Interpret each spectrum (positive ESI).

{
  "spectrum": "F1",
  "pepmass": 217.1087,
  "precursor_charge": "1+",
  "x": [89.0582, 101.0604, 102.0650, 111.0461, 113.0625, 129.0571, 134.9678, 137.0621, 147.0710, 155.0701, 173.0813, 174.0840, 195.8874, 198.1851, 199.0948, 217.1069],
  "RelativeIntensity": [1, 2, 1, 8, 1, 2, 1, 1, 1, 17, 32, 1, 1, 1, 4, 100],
  "ion": ["", "C5H9O2+ (C5H8O3 lost)", "", "C6H7O2+ (C4H10O3 lost)", "", "", "", "", "", "C8H11O3+ (C2H6O2 lost)", "C8H13O4+ (C2H4O lost)", "", "", "", "", "C10H17O5+ precursor"]
}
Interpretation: Ion formula C10H17O5+; adduct and structure open. This ion alone may not settle the call. Confidence 0.95. tR 2.7 min.

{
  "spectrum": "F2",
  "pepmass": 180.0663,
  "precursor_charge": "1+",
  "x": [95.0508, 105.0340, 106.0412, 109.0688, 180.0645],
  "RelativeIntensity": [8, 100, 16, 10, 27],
  "ion": ["C6H7O+ (C3H3NO2 lost)", "C7H5O+ (C2H5NO2 lost)", "", "", "C9H10NO3+ precursor"]
}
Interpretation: Ion formula C9H10NO3+; adduct and structure open. Class: Benzene and substituted derivatives. Confidence 1.00. tR 1.8 min.

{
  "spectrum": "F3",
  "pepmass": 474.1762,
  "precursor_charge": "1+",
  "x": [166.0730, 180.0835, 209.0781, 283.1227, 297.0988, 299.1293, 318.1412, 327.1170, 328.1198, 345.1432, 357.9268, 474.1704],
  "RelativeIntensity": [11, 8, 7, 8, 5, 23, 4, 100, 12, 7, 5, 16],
  "ion": ["", "", "", "", "", "", "", "C14H19N2O7+ (C6H5N5 lost)", "", "", "", "C20H24N7O7+ precursor"]
}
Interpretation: Level 3: C20H23N7O7 | [M+H]+ | Folinic acid or isomer | OC(=O)CCC(NC(=O)c1ccc(NCC2CNc3[nH]c(=N)nc(O)c3N2C=O)cc1)C(=O)O. Class: Organoheterocyclic compounds / Pteridines and derivatives. tR 2.1 min.

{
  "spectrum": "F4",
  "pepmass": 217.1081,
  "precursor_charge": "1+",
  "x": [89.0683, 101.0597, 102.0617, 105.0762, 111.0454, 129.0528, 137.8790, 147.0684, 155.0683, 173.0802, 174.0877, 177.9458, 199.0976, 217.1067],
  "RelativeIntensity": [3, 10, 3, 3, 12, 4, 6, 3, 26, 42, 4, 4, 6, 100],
  "ion": ["", "C5H9O2+ (C5H8O3 lost)", "", "", "C6H7O2+ (C4H10O3 lost)", "", "", "", "", "C8H13O4+ (C2H4O lost)", "", "", "C10H15O4+ (H2O lost)", "C10H17O5+ precursor"]
}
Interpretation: Ion formula C10H17O5+; adduct and structure open. This ion alone may not settle the call. Confidence 0.92. tR 2.6 min.

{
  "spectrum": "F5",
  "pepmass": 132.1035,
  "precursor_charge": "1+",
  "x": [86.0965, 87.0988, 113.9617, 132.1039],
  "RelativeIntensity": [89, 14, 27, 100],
  "ion": ["C5H12N+ (CH2O2 lost)", "", "", "C6H14NO2+ precursor"]
}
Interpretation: Likely formula C6H13NO2 ([M+H]+, ion C6H14NO2+). Class: Carboxylic acids and derivatives. Confidence 1.00. tR 1.3 min.
Structure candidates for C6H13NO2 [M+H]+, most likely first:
  Leucine, CC(C)CC(N)C(=O)O: 31%
  Isoleucine, CCC(C)C(N)C(=O)O: 7%
  other: 62%

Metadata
Organism or sample type: Homo sapiens
Acquired on: maXis
Preparation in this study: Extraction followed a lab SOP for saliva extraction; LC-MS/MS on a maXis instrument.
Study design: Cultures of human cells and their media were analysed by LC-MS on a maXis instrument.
Material: cell culture
Method: maXis
Study: Human cell cultures
Tags: cell cultures, media
